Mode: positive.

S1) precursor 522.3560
86.0968:5(C5H12N+) 104.1072:26(C5H14NO+) 124.9995:6(C2H6O4P+) 184.0735:100(C5H15NO4P+) 185.0772:7 339.2910:4(C21H39O3+) 504.3455:4(C26H51NO6P+ loss of H2O) 522.3563:15(C26H53NO7P+ precursor)
-> Lipid: LPC 18:1 (C26H52NO7P, [M+H]+). RT = 5.1 min

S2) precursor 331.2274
93.0701:23(C7H9+) 105.0697:18(C8H9+) 107.0861:13(C8H11+) 123.0441:21(C7H7O2+) 133.1010:23(C10H13+) 149.0589:15(C9H9O2+) 175.0741:18 175.1113:11(C12H15O+) 181.1221:9(C11H17O2+) 191.1067:20(C12H15O2+) 193.1221:100(C12H17O2+) 194.1250:13 201.0910:18(C13H13O2+) 207.1381:12(C13H19O2+) 209.1174:28(C12H17O3+) 217.1215:11 219.1390:10(C14H19O2+) 231.1381:23(C15H19O2+) 257.1544:17(C17H21O2+ loss of C4H10O) 271.1696:12(C18H23O2+ loss of C3H8O) 273.1833:10 313.2192:12
-> Likely formula C21H30O3 ([M+H]+, ion C21H31O3+). RT = 4.9 min.
Structure candidates for C21H30O3 [M+H]+, most likely first: 7-Hydroxycannabidiol, C=C(C)C1CCC(CO)=CC1c1c(O)cc(CCCCC)cc1O 5% | 6beta-hydroxycannabidiol, C=C(C)C1CC(O)C(C)=CC1c1c(O)cc(CCCCC)cc1O 4% | 8-Hydroxy-delta-9-THC, CCCCCc1cc(O)c2c(c1)OC(C)(C)C1CC(O)C(C)=CC21 4% | CCCCCc1cc(O)c(C2C=C(C)CCC2C2(C)CO2)c(O)c1 3% | not listed 84%

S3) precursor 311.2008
109.1019:4 133.1016:4 143.0865:4(C11H11+) 161.0597:4(C10H9O2+) 161.0959:8(C11H13O+) 173.0958:4 174.0665:4 175.0748:4(C11H11O2+) 176.0829:5 177.0908:15(C11H13O2+) 189.0910:100(C12H13O2+) 190.0947:13 191.1076:5(C12H15O2+) 203.1054:9 217.1215:5 227.1077:6(C15H15O2+ loss of C6H12) 229.1217:9(C15H17O2+ loss of C6H10) 231.1381:26(C15H19O2+ loss of C6H8) 243.1390:11(C16H19O2+ loss of C5H8) 255.1389:16(C17H19O2+ loss of C4H8) 269.1523:5 311.2013:34(C21H27O2+ precursor)
-> Ion formula C21H27O2+; adduct and structure open. RT = 4.9 min.
Structure candidates, most likely first: C#CCCCc1cc(O)c(C2C=C(C)CCC2C(=C)C)c(O)c1 as [M+H]+ 11% | CCC(O)C=Cc1cc(O)c2c(c1)OC(C)(C)C1CC=C(C)CC21 as [M+H-H2O]+ 4% | C=C(C)C1CCC(C)=CC1c1c(O)cc(C2=CCCC2)cc1O as [M+H]+ (in silico) 3% | not listed 82%

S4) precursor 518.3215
86.0972:4(C5H12N+) 104.1076:42(C5H14NO+) 105.1098:4 109.1029:3 146.9821:21(C2H5NaO4P+) 313.2731:31(C19H37O3+) 314.2759:9 415.2221:4 459.2484:100(C21H41NaO7P+ loss of C3H9N) 460.2515:32 461.2531:5 518.3201:12(C24H50NNaO7P+ precursor)
-> Lipid LPC 16:0 (C24H50NO7P, [M+Na]+); chains and positions are not fixed. RT = 4.9 min

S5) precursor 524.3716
86.0969:4 104.1073:25(C5H14NO+) 124.9997:5(C2H6O4P+) 184.0733:100(C5H15NO4P+) 185.0767:8 341.3055:12(C21H41O3+) 506.3621:5(C26H53NO6P+ loss of H2O) 524.3711:15(C26H55NO7P+ precursor)
-> LPC 18:0, C26H54NO7P, [M+H]+; lysophosphatidylcholine by its class-specific fragments. RT = 5.6 min

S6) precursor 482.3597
86.0965:23(C5H12N+) 104.1073:100(C5H14NO+) 105.1124:5 124.9993:21(C2H6O4P+) 165.0906:9 166.0648:10 181.0268:5 184.0737:90(C5H15NO4P+) 185.0776:7 240.0996:4 339.2922:5 480.3436:13 482.3606:60(C24H53NO6P+ precursor)
-> [M+H]+ of LPC O-16:0, C24H52NO6P; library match, given at the level the spectrum supports. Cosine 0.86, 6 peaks. RT = 5.1 min

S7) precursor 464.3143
97.1020:4 121.1017:5 142.0261:4 155.0116:9 165.0943:6 191.1023:4 292.3005:100(C20H38N+) 293.3037:28 310.3128:48 311.3117:9 327.2870:7 390.2788:6 446.2936:9 462.2937:4 464.3138:14(C23H47NO6P+ precursor)
-> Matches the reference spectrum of LPE O-18:2: C23H46NO6P, ion [M+H]+. The chain is known only by its carbons and double bonds. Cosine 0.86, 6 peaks. RT = 5.2 min

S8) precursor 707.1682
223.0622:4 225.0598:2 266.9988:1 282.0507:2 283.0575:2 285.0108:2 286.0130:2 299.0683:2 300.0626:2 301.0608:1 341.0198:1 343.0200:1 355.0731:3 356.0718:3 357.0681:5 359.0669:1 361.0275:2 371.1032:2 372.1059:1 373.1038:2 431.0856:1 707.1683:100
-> Unknown. RT = 8.2 min

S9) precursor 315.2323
91.0547:4(C7H7+) 93.0702:10(C7H9+) 107.0854:11(C8H11+) 109.1012:5(C8H13+) 123.0442:39(C7H7O2+) 135.1167:16(C10H15+) 137.0596:8(C8H9O2+) 165.0914:5(C10H13O2+) 177.0911:5(C11H13O2+) 177.1267:5(C12H17O+) 181.1225:6(C11H17O2+) 193.1225:100(C12H17O2+) 194.1255:11 207.1378:9(C13H19O2+) 217.1223:8(C14H17O2+ loss of C7H14) 221.1533:6(C14H21O2+ loss of C7H10) 231.1375:14(C15H19O2+ loss of C6H12) 233.1537:12(C15H21O2+ loss of C6H10) 235.1694:9(C15H23O2+ loss of C6H8) 247.1696:10(C16H23O2+ loss of C5H8) 259.1694:26(C17H23O2+ loss of C4H8) 315.2319:20(C21H31O2+ precursor)
-> Likely formula C21H30O2 ([M+H]+, ion C21H31O2+). RT = 5.7 min.
Structure candidates for C21H30O2 [M+H]+, most likely first: Cannabidiol, C=C(C)C1CCC(C)=CC1c1c(O)cc(CCCCC)cc1O 17% | delta9-Tetrahydrocannabinol, CCCCCc1cc(O)c2c(c1)OC(C)(C)C1CCC(C)=CC21 15% | Abnormal cannabidiol, C=C(C)C1CCC(C)=CC1c1c(O)cc(O)cc1CCCCC 8% | Isotetrahydrocannabinol, C=C(C)C1CCC2(C)CC1c1c(O)cc(CCCCC)cc1O2 6% | CC=CC1CCC(C)=CC1c1c(O)cc(CCCCC)cc1O 4% | not listed 50%

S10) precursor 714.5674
107.0865:5(C8H11+) 158.0813:19(C7H12NO3+) 163.1476:6(C12H19+) 175.1517:5 189.1631:9(C14H21+) 201.1637:22(C15H21+) 212.1324:7 215.1834:10 216.1816:5 229.1585:5(C16H21O+) 238.1408:6 257.1984:5 304.1924:11 308.2965:6 321.2600:10 339.2672:30 340.2727:7 355.1301:5 414.3005:100(C26H40NO3+) 415.3037:28 416.3121:9 711.5769:7
-> Likely formula C44H75NO6 ([M+H]+, ion C44H76NO6+). RT = 8.9 min.
Structure candidates for C44H75NO6 [M+H]+, most likely first: CCCCCCCCC=CCCCCCCCC(=O)OC1CCC2(C)C(CCC3C2CC(O)C2(C)C(C(C)CCC(=O)NCC(=O)O)CCC32)C1 (in silico) 10% | CCCCCCCCC=CCCCCCCCC(=O)OC1CC2C(CCC3CC(O)CCC32C)C2CCC(C(C)CCC(=O)NCC(=O)O)C12C (in silico) 3% | not listed 87%

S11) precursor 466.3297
84.0806:4(C5H10N+) 109.1024:3 155.0113:4 165.0921:16(C10H13O2+) 166.0910:3 294.3162:100(C20H40N+) 295.3188:27 312.3262:23(C20H42NO+) 313.3307:5 392.2928:5(C20H43NO4P+ loss of C3H6O2) 448.3247:5 466.3314:10(C23H49NO6P+ precursor)
-> Likely formula C23H48NO6P ([M+H]+, ion C23H49NO6P+). RT = 5.7 min.
Structure candidates for C23H48NO6P [M+H]+, most likely first: CCCCCCCCC=CCCCCCCCCNCCOP(=O)(O)OCC(O)CO (in silico) 9% | not listed 91%

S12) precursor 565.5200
83.0865:26(C6H11+) 95.0856:18(C7H11+) 97.1016:19(C7H13+) 109.1009:14(C8H13+) 111.1163:12(C8H15+) 121.1012:32(C9H13+) 123.1158:15 125.0962:13(C8H13O+) 135.1172:39(C10H15+) 139.1107:16 149.1328:25(C11H17+) 151.1502:12 153.1269:17(C10H17O+) 163.1479:20(C12H19+) 165.1652:11 177.1630:15 181.1602:12 247.2419:47(C18H31+) 248.2474:13 265.2529:100(C18H33O+) 266.2567:29 283.2635:12(C18H35O2+)
-> Ion formula C36H69O4+; adduct and structure open. RT = 7.1 min

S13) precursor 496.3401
86.0971:5(C5H12N+) 104.1072:23(C5H14NO+) 124.9998:6(C2H6O4P+) 184.0733:100(C5H15NO4P+) 185.0759:6 313.2746:5(C19H37O3+) 478.3285:4(C24H49NO6P+ loss of H2O) 496.3396:16(C24H51NO7P+ precursor)
-> [M+H]+ of LPC 16:0, C24H50NO7P (rule-based lipid annotation). Branching and the place of the chain on the backbone are not determined. RT = 4.9 min

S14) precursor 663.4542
136.0631:7 383.1419:11(C22H24O4P+) 439.2029:31(C26H32O4P+) 440.2073:10 495.2671:100(C30H40O4P+) 496.2714:33 497.2739:9 551.3303:72(C34H48O4P+) 552.3332:25 607.3908:39(C38H56O4P+ loss of C4H8) 608.3939:14 622.0255:5 661.4680:5 663.4520:25(C42H64O4P+ precursor)
-> C42H63O4P, seen as [M+H]+. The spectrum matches Tris(2,4-di-tert-butylphenyl)phosphate, CC(C)(C)c1ccc(OP(=O)(Oc2ccc(C(C)(C)C)cc2C(C)(C)C)Oc2ccc(C(C)(C)C)cc2C(C)(C)C)c(C(C)(C)C)c1 (MSI level 2). A positional isomer or stereoisomer could give the same spectrum. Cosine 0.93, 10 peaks. RT = 7.7 min

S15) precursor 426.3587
85.0286:82(C4H5O2+) 86.0320:7 135.1144:3 144.1021:14(C7H14NO2+) 165.0927:3 241.1440:3(C13H21O4+) 255.1549:4 261.1241:3 265.2531:4(C18H33O+) 283.1884:3 321.2028:3 324.3325:3 339.2303:5 367.2866:7 368.2869:3 426.3590:100(C25H48NO4+ precursor)
-> CAR 18:1, C25H47NO4, [M+H]+ (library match). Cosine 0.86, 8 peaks. RT = 5.6 min

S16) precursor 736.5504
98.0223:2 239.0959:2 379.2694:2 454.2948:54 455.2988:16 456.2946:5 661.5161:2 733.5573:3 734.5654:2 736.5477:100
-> Likely formula C44H75NO6 ([M+Na]+, ion C44H75NNaO6+). RT = 8.9 min.
Structure candidates for C44H75NO6 [M+Na]+, most likely first: CCCCCCCCC=CCCCCCCCC(=O)OC1CCC2(C)C(CCC3C2CC(O)C2(C)C(C(C)CCC(=O)NCC(=O)O)CCC32)C1 (in silico) 8% | CCCCCCCCC=CCCCCCCCC(=O)OC1CC2C(CCC3CC(O)CCC32C)C2CCC(C(C)CCC(=O)NCC(=O)O)C12C (in silico) 5% | CCCCCCCCC=CCCCCCCCC(=O)OC1CC2CC(O)CCC2(C)C2CCC3(C)C(C(C)CCC(=O)NCC(=O)O)CCC3C12 (in silico) 3% | not listed 84%

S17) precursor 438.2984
84.0815:3 98.9844:3 155.0110:6(C3H8O5P+) 266.2849:100(C18H36N+) 267.2881:23 284.2953:20(C18H38NO+) 285.2979:5 313.0681:4 364.2601:6 421.2882:4 438.2971:6(C21H45NO6P+ precursor)
-> Likely formula C21H44NO6P ([M+H]+, ion C21H45NO6P+). RT = 5.0 min

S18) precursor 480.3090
81.0720:4 83.0835:4 93.0693:4(C7H9+) 95.0863:4(C7H11+) 107.0846:4 109.1015:4(C8H13+) 124.0141:5 135.1146:5 151.0388:11(C8H7O3+) 165.0918:16(C10H13O2+) 198.0505:4 201.1630:4 265.2495:10 308.2963:30 339.2893:100(C21H39O3+) 340.2919:33
-> Lipid: LPE 18:1 (C23H46NO7P, [M+H]+). RT = 5.0 min
